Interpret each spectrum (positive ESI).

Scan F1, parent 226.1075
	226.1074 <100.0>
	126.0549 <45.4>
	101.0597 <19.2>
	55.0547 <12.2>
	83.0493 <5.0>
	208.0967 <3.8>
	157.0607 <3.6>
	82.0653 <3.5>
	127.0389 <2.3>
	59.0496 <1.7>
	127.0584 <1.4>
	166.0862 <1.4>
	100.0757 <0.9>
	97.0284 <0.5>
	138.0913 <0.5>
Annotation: Best ion formula, uncertain: C11H16NO4+. RT = 0.7 min.
Candidates for C11H15NO4 [M+H]+, with the chance of each: 5-(3-hydroxy-2-methyl-4-oxo-1-pyridinyl)pentanoic acid, Cc1c(O)c(=O)ccn1CCCCC(=O)O, p=0.35 | not listed, p=0.65
Peak formulas, by exact mass: m/z 226.1074 precursor | m/z 208.0967 C11H14NO3+ | m/z 127.0389 C6H7O3+ | m/z 126.0549 C6H8NO2+ | m/z 101.0597 C5H9O2+ | m/z 83.0493 C5H7O+ | m/z 82.0653 C5H8N+ | m/z 55.0547 C4H7+

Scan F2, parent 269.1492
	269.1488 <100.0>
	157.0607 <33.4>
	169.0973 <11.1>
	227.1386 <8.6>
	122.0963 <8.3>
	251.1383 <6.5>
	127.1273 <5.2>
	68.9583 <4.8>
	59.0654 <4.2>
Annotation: Best ion formula, uncertain: C13H21N2O4+. RT = 0.8 min.
Peak formulas, by exact mass: m/z 269.1488 precursor | m/z 251.1383 C13H19N2O3+ | m/z 227.1386 C11H19N2O3+ | m/z 169.0973 C8H13N2O2+ | m/z 157.0607 C6H9N2O3+ | m/z 122.0963 C8H12N+

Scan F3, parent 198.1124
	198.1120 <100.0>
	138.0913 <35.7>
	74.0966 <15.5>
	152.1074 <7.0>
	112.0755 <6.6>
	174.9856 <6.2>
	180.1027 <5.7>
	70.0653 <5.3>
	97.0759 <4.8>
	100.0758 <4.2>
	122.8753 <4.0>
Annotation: Composition C10H16NO3+; not identified further. RT = 0.8 min.
Peak formulas, by exact mass: m/z 198.1120 precursor | m/z 180.1027 C10H14NO2+ | m/z 152.1074 C9H14NO+ | m/z 138.0913 C8H12NO+ | m/z 112.0755 C6H10NO+ | m/z 100.0758 C5H10NO+ | m/z 74.0966 C4H12N+ | m/z 70.0653 C4H8N+

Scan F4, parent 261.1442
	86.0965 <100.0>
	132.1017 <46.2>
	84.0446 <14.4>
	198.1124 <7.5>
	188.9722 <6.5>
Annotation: Ion C11H21N2O5+, likely [M+H]+ of C11H20N2O5; structure open. RT = 0.9 min.
Candidates for C11H20N2O5 [M+H]+, with the chance of each: gamma-Glutamylleucine, CC(C)CC(NC(=O)CCC(N)C(=O)O)C(=O)O, p=0.19 | gamma-Glu-Ile, CCC(C)C(NC(=O)CCC(N)C(=O)O)C(=O)O, p=0.11 | Glu-Leu, CC(C)CC(NC(=O)C(N)CCC(=O)O)C(=O)O, p=0.09 | not listed, p=0.61
Peak formulas, by exact mass: m/z 198.1124 C10H16NO3+ | m/z 132.1017 C6H14NO2+ | m/z 86.0965 C5H12N+ | m/z 84.0446 C4H6NO+

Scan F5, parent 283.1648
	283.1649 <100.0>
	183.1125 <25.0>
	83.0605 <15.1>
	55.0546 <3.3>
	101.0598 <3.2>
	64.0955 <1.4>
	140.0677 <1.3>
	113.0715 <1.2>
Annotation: Best ion formula, uncertain: C14H23N2O4+. RT = 1.0 min.
Candidates for C14H23N2O4 [M]+, with the chance of each: Cc1n(CCCCC(=O)O)cc[n+]1CCCCC(=O)O (in silico), p=0.16 | not listed, p=0.84
Peak formulas, by exact mass: m/z 283.1649 precursor | m/z 183.1125 C9H15N2O2+ | m/z 113.0715 C5H9N2O+ | m/z 101.0598 C5H9O2+ | m/z 83.0605 C4H7N2+ | m/z 55.0546 C4H7+

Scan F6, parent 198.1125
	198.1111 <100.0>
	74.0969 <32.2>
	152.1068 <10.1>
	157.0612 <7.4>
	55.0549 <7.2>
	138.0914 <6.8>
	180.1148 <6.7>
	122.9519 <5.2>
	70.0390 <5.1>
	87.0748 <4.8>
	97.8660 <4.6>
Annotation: Composition C10H16NO3+; not identified further. RT = 1.0 min.
Candidates for C10H15NO3 [M+H]+, with the chance of each: 1,7-octadienoylglycine, C=CCCCCC(C=O)=NCC(=O)O, p=0.11 | 1,4,4-triethylpyrrolidine-2,3,5-trione, CCN1C(=O)C(=O)C(CC)(CC)C1=O, p=0.03 | not listed, p=0.86
Peak formulas, by exact mass: m/z 198.1111 precursor | m/z 152.1068 C9H14NO+ | m/z 138.0914 C8H12NO+ | m/z 74.0969 C4H12N+ | m/z 55.0549 C4H7+

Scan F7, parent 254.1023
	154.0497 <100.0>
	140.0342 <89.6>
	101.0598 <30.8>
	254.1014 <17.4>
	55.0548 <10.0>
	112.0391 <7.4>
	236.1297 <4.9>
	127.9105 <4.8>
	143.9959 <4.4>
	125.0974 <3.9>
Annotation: Composition C12H16NO5+; not identified further. RT = 1.1 min.
Peak formulas, by exact mass: m/z 254.1014 precursor | m/z 154.0497 C7H8NO3+ | m/z 140.0342 C6H6NO3+ | m/z 112.0391 C5H6NO2+ | m/z 101.0598 C5H9O2+ | m/z 55.0548 C4H7+

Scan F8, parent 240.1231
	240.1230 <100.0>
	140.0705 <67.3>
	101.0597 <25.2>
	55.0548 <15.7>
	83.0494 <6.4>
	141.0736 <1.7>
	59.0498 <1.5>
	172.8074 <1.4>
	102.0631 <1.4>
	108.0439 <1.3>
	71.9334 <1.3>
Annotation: Composition C12H18NO4+; not identified further. RT = 1.2 min.
Peak formulas, by exact mass: m/z 240.1230 precursor | m/z 140.0705 C7H10NO2+ | m/z 101.0597 C5H9O2+ | m/z 83.0494 C5H7O+ | m/z 55.0548 C4H7+

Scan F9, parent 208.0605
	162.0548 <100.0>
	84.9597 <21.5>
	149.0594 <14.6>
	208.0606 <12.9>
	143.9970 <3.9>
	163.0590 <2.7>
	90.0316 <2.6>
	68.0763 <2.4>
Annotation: Ion C10H10NO4+, likely [M+H]+ of C10H9NO4; structure open. RT = 2.0 min.
Peak formulas, by exact mass: m/z 208.0606 precursor | m/z 162.0548 C9H8NO2+ | m/z 149.0594 C9H9O2+

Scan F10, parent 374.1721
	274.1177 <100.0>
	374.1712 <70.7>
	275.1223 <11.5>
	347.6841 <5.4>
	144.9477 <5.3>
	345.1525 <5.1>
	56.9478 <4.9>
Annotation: Unknown. RT = 2.2 min

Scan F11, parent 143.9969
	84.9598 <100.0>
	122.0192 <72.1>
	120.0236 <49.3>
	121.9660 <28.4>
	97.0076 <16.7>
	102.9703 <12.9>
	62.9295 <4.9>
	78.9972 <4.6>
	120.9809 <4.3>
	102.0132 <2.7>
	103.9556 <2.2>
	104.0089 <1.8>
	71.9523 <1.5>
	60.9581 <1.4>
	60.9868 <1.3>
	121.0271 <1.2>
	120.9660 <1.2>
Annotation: Unassigned. RT = 2.4 min

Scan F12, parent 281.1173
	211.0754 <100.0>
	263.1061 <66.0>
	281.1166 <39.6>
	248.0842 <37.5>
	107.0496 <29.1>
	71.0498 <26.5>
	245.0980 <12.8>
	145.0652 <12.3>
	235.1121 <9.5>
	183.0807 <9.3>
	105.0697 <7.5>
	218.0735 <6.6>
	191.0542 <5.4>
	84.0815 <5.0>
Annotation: Composition C18H17O3+; not identified further. RT = 3.1 min.
Peak formulas, by exact mass: m/z 281.1166 precursor | m/z 263.1061 C18H15O2+ | m/z 248.0842 C17H12O2+• | m/z 235.1121 C17H15O+ | m/z 211.0754 C14H11O2+ | m/z 183.0807 C13H11O+ | m/z 145.0652 C10H9O+ | m/z 107.0496 C7H7O+ | m/z 105.0697 C8H9+ | m/z 71.0498 C4H7O+

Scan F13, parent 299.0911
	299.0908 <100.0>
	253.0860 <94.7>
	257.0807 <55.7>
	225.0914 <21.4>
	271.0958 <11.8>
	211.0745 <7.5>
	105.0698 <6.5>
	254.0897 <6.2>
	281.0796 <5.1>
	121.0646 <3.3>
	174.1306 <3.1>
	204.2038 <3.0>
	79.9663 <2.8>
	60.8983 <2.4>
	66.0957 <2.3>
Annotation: Composition C17H15O5+; not identified further. RT = 3.2 min.
Peak formulas, by exact mass: m/z 299.0908 precursor | m/z 281.0796 C17H13O4+ | m/z 271.0958 C16H15O4+ | m/z 257.0807 C15H13O4+ | m/z 253.0860 C16H13O3+ | m/z 225.0914 C15H13O2+ | m/z 211.0745 C14H11O2+ | m/z 105.0698 C8H9+

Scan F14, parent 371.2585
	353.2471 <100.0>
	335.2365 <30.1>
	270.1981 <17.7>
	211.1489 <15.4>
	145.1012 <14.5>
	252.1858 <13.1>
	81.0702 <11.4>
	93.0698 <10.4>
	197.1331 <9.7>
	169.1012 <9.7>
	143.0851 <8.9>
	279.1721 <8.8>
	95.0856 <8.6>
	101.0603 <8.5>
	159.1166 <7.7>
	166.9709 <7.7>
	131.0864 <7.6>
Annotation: Composition C24H35O3+; not identified further. RT = 3.6 min.
Peak formulas, by exact mass: m/z 353.2471 C24H33O2+ | m/z 335.2365 C24H31O+ | m/z 270.1981 C19H26O+• | m/z 211.1489 C16H19+ | m/z 197.1331 C15H17+ | m/z 169.1012 C13H13+ | m/z 159.1166 C12H15+ | m/z 145.1012 C11H13+ | m/z 143.0851 C11H11+ | m/z 131.0864 C10H11+ | m/z 101.0603 C5H9O2+ | m/z 95.0856 C7H11+ | m/z 93.0698 C7H9+ | m/z 81.0702 C6H9+

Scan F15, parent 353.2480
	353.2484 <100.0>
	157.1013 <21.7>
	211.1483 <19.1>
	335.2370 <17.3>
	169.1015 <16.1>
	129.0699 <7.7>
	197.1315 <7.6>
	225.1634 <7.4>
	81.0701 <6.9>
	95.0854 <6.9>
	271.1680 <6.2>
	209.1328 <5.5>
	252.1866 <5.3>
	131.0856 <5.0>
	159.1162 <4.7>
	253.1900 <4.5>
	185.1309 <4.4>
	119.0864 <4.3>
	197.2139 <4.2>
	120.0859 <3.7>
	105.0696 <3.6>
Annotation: Composition C24H33O2+; not identified further. RT = 3.6 min.
Peak formulas, by exact mass: m/z 353.2484 precursor | m/z 335.2370 C24H31O+ | m/z 252.1866 C19H24+• | m/z 225.1634 C17H21+ | m/z 211.1483 C16H19+ | m/z 209.1328 C16H17+ | m/z 197.1315 C15H17+ | m/z 169.1015 C13H13+ | m/z 159.1162 C12H15+ | m/z 157.1013 C12H13+ | m/z 131.0856 C10H11+ | m/z 129.0699 C10H9+ | m/z 119.0864 C9H11+ | m/z 105.0696 C8H9+ | m/z 95.0854 C7H11+ | m/z 81.0701 C6H9+

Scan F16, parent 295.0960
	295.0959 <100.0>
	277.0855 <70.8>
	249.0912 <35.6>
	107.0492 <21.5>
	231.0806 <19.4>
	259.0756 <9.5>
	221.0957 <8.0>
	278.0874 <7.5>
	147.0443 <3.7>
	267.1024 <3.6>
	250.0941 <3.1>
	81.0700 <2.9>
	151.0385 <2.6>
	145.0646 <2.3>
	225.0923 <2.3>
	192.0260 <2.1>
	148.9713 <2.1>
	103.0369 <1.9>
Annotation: Composition C18H15O4+; not identified further. RT = 3.6 min.
Peak formulas, by exact mass: m/z 295.0959 precursor | m/z 277.0855 C18H13O3+ | m/z 267.1024 C17H15O3+ | m/z 259.0756 C18H11O2+ | m/z 249.0912 C17H13O2+ | m/z 231.0806 C17H11O+ | m/z 221.0957 C16H13O+ | m/z 147.0443 C9H7O2+ | m/z 107.0492 C7H7O+ | m/z 81.0700 C6H9+

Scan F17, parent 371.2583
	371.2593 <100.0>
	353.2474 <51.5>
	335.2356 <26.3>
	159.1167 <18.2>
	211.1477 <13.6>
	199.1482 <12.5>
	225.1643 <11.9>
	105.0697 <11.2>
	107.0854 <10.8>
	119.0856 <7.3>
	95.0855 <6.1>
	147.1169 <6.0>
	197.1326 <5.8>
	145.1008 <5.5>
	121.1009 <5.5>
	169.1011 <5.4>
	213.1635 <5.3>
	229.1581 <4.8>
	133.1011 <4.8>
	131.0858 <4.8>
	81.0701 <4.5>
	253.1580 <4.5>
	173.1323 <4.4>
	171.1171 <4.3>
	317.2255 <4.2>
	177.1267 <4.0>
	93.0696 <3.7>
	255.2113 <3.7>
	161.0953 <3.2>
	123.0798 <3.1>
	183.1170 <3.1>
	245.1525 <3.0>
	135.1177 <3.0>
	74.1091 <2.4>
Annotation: Composition C24H35O3+; not identified further. Likely class: Steroids and steroid derivatives. RT = 3.7 min.
Peak formulas, by exact mass: m/z 371.2593 precursor | m/z 353.2474 C24H33O2+ | m/z 335.2356 C24H31O+ | m/z 317.2255 C24H29+ | m/z 255.2113 C19H27+ | m/z 253.1580 C18H21O+ | m/z 229.1581 C16H21O+ | m/z 225.1643 C17H21+ | m/z 213.1635 C16H21+ | m/z 211.1477 C16H19+ | m/z 199.1482 C15H19+ | m/z 197.1326 C15H17+ | m/z 183.1170 C14H15+ | m/z 177.1267 C12H17O+ | m/z 173.1323 C13H17+ | m/z 171.1171 C13H15+ | m/z 169.1011 C13H13+ | m/z 161.0953 C11H13O+ | m/z 159.1167 C12H15+ | m/z 147.1169 C11H15+ | m/z 145.1008 C11H13+ | m/z 135.1177 C10H15+ | m/z 133.1011 C10H13+ | m/z 131.0858 C10H11+ | m/z 123.0798 C8H11O+ | m/z 121.1009 C9H13+ | m/z 119.0856 C9H11+ | m/z 107.0854 C8H11+ | m/z 105.0697 C8H9+ | m/z 95.0855 C7H11+ | m/z 93.0696 C7H9+ | m/z 81.0701 C6H9+

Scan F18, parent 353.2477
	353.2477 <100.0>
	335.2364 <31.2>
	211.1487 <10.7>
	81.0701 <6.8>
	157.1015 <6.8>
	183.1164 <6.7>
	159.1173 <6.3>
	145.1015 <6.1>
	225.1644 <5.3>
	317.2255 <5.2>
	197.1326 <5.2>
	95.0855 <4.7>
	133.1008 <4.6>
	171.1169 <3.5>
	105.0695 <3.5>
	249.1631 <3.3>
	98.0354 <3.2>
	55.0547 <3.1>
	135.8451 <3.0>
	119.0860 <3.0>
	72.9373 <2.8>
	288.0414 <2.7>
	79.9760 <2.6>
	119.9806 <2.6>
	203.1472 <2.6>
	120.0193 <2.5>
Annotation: Composition C24H33O2+; not identified further. RT = 3.7 min.
Peak formulas, by exact mass: m/z 353.2477 precursor | m/z 335.2364 C24H31O+ | m/z 317.2255 C24H29+ | m/z 249.1631 C19H21+ | m/z 225.1644 C17H21+ | m/z 211.1487 C16H19+ | m/z 197.1326 C15H17+ | m/z 183.1164 C14H15+ | m/z 171.1169 C13H15+ | m/z 159.1173 C12H15+ | m/z 157.1015 C12H13+ | m/z 145.1015 C11H13+ | m/z 133.1008 C10H13+ | m/z 119.0860 C9H11+ | m/z 105.0695 C8H9+ | m/z 95.0855 C7H11+ | m/z 81.0701 C6H9+ | m/z 55.0547 C4H7+

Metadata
Species: Rattus norvegicus
Instrument: Q Exactive
Setting: site MI
Extract: 50% MeOH
Material: cecum
Method: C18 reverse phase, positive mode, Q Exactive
Data set: CMI - SEED - Cecum Metabolomics
Tags: rat, cecum, SEED, CMI
